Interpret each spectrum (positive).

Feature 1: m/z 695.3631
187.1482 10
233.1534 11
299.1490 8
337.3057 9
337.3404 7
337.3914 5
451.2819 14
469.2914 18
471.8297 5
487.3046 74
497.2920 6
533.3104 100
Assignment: Likely formula C36H54O13 ([M+H]+, ion C36H55O13+). Observed at 311 s.

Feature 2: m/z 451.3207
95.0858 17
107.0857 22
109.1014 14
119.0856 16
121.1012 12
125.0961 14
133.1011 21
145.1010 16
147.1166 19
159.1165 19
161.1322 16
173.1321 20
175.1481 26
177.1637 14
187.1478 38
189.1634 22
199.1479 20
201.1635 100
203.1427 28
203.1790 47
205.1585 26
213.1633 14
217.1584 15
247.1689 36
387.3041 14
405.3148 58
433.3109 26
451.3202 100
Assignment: Peaks explained: 405.3148 C29H41O+, 201.1635 C15H21+. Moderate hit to Dysolenticin B, CC(C)=CC1C=C(C2CCC3(C)C4=CCC5C(C)(C)C(=O)CCC5(C)C4CCC23C)C(=O)O1; C30H42O3 as [M+H]+. The formula is firmer than the structure. (Lipids and lipid-like molecules > Prenol lipids). Observed at 325 s.

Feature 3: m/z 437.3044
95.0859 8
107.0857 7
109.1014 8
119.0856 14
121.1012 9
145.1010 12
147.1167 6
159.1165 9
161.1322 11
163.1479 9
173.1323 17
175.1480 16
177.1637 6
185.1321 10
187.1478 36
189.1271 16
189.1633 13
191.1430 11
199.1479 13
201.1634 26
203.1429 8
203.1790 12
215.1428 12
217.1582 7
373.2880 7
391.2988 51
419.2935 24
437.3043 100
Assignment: Fragments: 391.2988 C28H39O+, 201.1634 C15H21+, 187.1478 C14H19+. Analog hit: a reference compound | C=C(C)C1CCC2(C(=O)O)CCC3(C)C(CCC4C5(C)CCC(=O)C(C)(C)C5C(O)CC43C)C12 | [M+H-H2O]+ | delta -16.0313 | -CH4. (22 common, 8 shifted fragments) That gives C29H41O3+. Treat the relationship as a lead only. Observed at 326 s.

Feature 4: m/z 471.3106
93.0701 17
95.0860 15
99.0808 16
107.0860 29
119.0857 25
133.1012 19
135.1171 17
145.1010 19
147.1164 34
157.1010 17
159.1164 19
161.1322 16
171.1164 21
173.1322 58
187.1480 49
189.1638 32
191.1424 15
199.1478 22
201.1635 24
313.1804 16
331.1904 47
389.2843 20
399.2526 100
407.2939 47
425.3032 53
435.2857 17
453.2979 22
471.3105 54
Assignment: Fragment formulas: 425.3032 C28H41O3+, 399.2526 C25H35O4+, 187.1480 C14H19+, 173.1322 C13H17+. Ion formula C29H43O5+; adduct and structure open. Possibly formed in the source. Observed at 318 s.

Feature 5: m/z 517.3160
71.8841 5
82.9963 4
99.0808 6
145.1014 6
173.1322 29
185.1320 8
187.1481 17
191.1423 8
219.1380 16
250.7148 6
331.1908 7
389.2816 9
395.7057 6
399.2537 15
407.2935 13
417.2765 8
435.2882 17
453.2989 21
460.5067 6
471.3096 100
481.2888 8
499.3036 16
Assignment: Fragments: 471.3096 C29H43O5+, 453.2989 C29H41O4+, 187.1481 C14H19+, 173.1322 C13H17+. Ion formula C30H45O7+; adduct and structure open. Possibly formed in the source. Observed at 318 s.

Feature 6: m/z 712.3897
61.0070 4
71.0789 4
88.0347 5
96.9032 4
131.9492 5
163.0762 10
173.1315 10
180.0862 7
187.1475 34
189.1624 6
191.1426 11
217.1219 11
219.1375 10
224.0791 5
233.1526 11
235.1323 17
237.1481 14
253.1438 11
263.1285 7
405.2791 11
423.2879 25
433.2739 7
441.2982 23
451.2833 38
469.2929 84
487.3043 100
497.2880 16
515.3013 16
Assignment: Assigned ions: 487.3043 C29H43O6+, 469.2929 C29H41O5+, 187.1475 C14H19+. Likely formula C36H54O13 ([M+NH4]+, ion C36H58NO13+). Observed at 317 s.

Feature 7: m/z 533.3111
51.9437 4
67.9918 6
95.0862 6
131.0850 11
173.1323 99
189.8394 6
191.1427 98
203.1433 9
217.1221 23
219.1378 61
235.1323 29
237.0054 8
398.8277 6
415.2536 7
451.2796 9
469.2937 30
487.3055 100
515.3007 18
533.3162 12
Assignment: Main product ions: 487.3055 C29H43O6+, 191.1427 C13H19O+, 173.1323 C13H17+. Ion formula C30H45O8+; adduct and structure open. Observed at 313 s.

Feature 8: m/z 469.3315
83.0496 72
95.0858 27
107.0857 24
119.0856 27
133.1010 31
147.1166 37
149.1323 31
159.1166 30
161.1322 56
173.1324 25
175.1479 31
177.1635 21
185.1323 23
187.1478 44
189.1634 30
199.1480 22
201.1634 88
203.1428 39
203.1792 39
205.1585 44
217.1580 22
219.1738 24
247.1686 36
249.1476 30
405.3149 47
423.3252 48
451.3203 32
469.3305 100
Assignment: Assigned ions: 201.1634 C15H21+, 161.1322 C12H17+. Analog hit: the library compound | C=C(C)C1CCC2(C(=O)O)CCC3(C)C(CCC4C5(C)CCC(=O)C(C)(C)C5C(O)CC43C)C12 | [M+H]+ | delta -2.0157 | -H2. (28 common, 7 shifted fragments) Ion C30H45O4+, neutral C30H44O4. Treat the relationship as a lead only. Observed at 326 s.

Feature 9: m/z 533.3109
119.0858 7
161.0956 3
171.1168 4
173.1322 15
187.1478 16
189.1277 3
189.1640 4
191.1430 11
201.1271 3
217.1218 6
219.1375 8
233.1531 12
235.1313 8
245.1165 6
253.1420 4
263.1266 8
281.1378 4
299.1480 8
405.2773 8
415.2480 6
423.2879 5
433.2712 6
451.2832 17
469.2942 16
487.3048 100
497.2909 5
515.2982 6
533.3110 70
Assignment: Fragments: 487.3048 C29H43O6+, 469.2942 C29H41O5+, 451.2832 C29H39O4+, 233.1531 C15H21O2+, 187.1478 C14H19+, 173.1322 C13H17+. Ion formula C30H45O8+; adduct and structure open. Observed at 311 s.

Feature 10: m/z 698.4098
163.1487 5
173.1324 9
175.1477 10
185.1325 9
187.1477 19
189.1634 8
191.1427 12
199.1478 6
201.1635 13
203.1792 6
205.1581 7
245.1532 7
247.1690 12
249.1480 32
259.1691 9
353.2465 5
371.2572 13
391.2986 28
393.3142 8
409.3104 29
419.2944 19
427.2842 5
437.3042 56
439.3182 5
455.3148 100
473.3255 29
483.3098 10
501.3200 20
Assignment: Likely formula C36H56O12 ([M+NH4]+, ion C36H60NO12+). Likely class: Prenol lipids. Observed at 326 s.
Candidates for C36H56O12 [M+NH4]+, with the chance of each: Suavissimoside R1, CC1CCC2(C(=O)OC3OC(CO)C(O)C(O)C3O)CCC3(C)C(=CCC4C5(C)CC(O)C(O)C(C)(C(=O)O)C5CCC43C)C2C1(C)O (9%) | CC1(C)CCC2(C(=O)OC3OC(CO)C(O)C(O)C3O)CCC3(C)C(=CCC4C5(C)CC(O)C(O)C(C)(OC=O)C5CCC43C)C2C1O (4%) | other (87%)

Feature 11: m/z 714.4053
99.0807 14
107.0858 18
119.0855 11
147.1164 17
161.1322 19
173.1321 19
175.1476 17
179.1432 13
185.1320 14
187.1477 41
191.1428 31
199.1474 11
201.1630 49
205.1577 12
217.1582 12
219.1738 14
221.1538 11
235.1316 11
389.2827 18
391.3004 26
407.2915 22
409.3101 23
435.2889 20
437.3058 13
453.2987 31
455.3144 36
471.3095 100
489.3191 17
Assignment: Main product ions: 471.3095 C29H43O5+, 455.3144 C29H43O4+, 201.1630 C15H21+, 187.1477 C14H19+. Likely formula C36H56O13 ([M+NH4]+, ion C36H60NO13+). Observed at 318 s.

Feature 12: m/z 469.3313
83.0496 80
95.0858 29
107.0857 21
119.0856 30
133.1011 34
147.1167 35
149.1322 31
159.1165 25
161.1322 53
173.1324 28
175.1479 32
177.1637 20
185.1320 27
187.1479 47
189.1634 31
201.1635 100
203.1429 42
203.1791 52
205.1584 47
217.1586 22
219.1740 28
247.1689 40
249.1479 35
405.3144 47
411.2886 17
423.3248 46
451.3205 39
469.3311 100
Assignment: Peaks explained: 201.1635 C15H21+, 161.1322 C12H17+. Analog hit: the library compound | C=C(C)C1CCC2(C(=O)O)CCC3(C)C(CCC4C5(C)CCC(=O)C(C)(C)C5C(O)CC43C)C12 | [M+H]+ | delta -2.0157 | -H2. 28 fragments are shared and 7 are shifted. Likely C30H44O4, observed as [M+H]+. The formula is firmer than the structure. Observed at 325 s.

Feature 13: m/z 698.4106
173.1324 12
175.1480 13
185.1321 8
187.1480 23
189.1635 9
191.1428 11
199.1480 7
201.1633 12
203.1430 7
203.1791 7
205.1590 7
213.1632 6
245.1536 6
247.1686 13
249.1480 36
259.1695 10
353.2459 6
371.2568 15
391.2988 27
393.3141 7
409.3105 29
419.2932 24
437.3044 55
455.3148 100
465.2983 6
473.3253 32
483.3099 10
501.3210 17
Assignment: Peaks explained: 473.3253 C29H45O5+, 455.3148 C29H43O4+, 409.3105 C28H41O2+, 249.1480 C15H21O3+. Likely formula C36H56O12 ([M+NH4]+, ion C36H60NO12+). Likely class: Prenol lipids. Observed at 325 s.
Candidates for C36H56O12 [M+NH4]+, with the chance of each: Suavissimoside R1, CC1CCC2(C(=O)OC3OC(CO)C(O)C(O)C3O)CCC3(C)C(=CCC4C5(C)CC(O)C(O)C(C)(C(=O)O)C5CCC43C)C2C1(C)O (9%) | CC1(C)CCC2(C(=O)OC3OC(CO)C(O)C(O)C3O)CCC3(C)C(=CCC4C5(C)CC(O)C(O)C(C)(OC=O)C5CCC43C)C2C1O (4%) | other (87%)

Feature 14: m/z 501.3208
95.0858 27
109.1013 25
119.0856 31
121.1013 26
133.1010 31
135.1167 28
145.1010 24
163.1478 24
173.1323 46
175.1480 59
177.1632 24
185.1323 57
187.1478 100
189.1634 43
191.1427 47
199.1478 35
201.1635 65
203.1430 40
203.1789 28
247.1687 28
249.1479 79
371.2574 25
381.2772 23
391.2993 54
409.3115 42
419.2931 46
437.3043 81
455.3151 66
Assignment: Assigned ions: 437.3043 C29H41O3+, 187.1478 C14H19+. Ion formula C30H45O6+; adduct and structure open. Likely class: Prenol lipids. Observed at 325 s.

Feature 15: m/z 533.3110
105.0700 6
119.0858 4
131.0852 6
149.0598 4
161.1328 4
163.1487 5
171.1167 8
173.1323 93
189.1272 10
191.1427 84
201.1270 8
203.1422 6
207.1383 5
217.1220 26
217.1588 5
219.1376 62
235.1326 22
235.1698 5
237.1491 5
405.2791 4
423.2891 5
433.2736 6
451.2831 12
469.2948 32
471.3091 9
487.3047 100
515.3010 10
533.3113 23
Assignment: Main product ions: 487.3047 C29H43O6+, 173.1323 C13H17+. Ion formula C30H45O8+; adduct and structure open. Observed at 312 s.

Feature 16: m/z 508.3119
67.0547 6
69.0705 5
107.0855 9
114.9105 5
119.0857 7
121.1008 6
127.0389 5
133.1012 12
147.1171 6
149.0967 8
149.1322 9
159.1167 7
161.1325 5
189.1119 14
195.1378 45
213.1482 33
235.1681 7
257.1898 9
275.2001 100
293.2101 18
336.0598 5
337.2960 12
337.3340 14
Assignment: Fragment formulas: 275.2001 C18H27O2+, 257.1898 C18H25O+, 213.1482 C12H21O3+, 195.1378 C12H19O2+, 189.1119 C9H17O4+, 133.1012 C10H13+. Likely formula C24H42O10 ([M+NH4]+, ion C24H46NO10+). Observed at 324 s.

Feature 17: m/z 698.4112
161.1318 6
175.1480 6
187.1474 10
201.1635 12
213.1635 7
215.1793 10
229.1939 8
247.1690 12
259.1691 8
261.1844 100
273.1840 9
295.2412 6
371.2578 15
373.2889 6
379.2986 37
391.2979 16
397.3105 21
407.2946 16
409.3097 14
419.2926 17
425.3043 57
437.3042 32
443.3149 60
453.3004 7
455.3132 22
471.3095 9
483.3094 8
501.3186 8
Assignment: Fragment formulas: 443.3149 C28H43O4+, 425.3043 C28H41O3+, 397.3105 C27H41O2+, 379.2986 C27H39O+, 371.2578 C24H35O3+, 261.1844 C17H25O2+. Likely formula C36H56O12 ([M+NH4]+, ion C36H60NO12+). Observed at 321 s.

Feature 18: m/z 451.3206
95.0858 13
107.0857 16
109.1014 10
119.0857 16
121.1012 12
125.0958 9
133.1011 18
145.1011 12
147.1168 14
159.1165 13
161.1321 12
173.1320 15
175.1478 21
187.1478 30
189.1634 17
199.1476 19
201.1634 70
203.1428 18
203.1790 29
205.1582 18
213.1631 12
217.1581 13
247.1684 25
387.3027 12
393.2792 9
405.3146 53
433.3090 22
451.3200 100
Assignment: Peaks explained: 405.3146 C29H41O+, 201.1634 C15H21+. Ion formula C30H43O3+; adduct and structure open. Likely class: Prenol lipids. Observed at 326 s.

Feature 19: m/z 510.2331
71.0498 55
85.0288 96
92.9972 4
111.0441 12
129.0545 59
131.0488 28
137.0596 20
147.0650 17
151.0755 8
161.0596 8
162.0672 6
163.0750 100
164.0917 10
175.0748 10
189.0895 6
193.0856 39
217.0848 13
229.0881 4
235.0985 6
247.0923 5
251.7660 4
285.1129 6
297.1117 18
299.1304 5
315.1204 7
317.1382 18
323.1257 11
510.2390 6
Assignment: Peaks explained: 193.0856 C11H13O3+, 163.0750 C10H11O2+, 131.0488 C9H7O+, 129.0545 C6H9O3+, 85.0288 C4H5O2+, 71.0498 C4H7O+. Likely formula C25H32O10 ([M+NH4]+, ion C25H36NO10+). Observed at 319 s.
Candidates for C25H32O10 [M+NH4]+, with the chance of each: Massonianoside B, COc1cc(C2Oc3c(O)cc(CCCO)cc3C2CO)ccc1OC1OC(C)C(O)C(O)C1O (16%) | COc1cc(C2Oc3cc(CCCO)ccc3OC2COC2OC(C)C(O)C(O)C2O)ccc1O (5%) | other (79%)

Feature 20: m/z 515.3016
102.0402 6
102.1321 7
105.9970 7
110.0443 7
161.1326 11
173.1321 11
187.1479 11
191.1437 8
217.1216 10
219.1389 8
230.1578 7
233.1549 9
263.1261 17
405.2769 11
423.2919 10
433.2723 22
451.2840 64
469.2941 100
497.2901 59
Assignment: Fragments: 497.2901 C30H41O6+, 469.2941 C29H41O5+, 451.2840 C29H39O4+. Ion formula C30H43O7+; adduct and structure open. Observed at 311 s.

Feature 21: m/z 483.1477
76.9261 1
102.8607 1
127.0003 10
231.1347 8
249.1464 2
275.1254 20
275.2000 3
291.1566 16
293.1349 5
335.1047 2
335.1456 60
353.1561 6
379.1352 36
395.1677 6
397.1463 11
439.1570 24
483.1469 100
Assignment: Peaks explained: 379.1352 C17H24NaO8+, 335.1456 C16H24NaO6+. Likely formula C20H28O12 ([M+Na]+, ion C20H28NaO12+). Observed at 324 s.

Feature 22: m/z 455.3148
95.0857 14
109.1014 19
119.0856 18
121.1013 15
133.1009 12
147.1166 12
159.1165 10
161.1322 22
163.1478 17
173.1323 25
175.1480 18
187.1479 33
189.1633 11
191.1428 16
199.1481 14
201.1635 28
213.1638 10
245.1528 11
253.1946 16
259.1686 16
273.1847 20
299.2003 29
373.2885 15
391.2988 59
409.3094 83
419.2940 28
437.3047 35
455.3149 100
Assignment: Ion formula C29H43O4+; adduct and structure open. Possibly formed in the source. Observed at 326 s.

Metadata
Species: Quercus suber
Acquired on: Orbitrap Fusion
Material: stem
Setting: botanical garden, adult live plants
Dataset: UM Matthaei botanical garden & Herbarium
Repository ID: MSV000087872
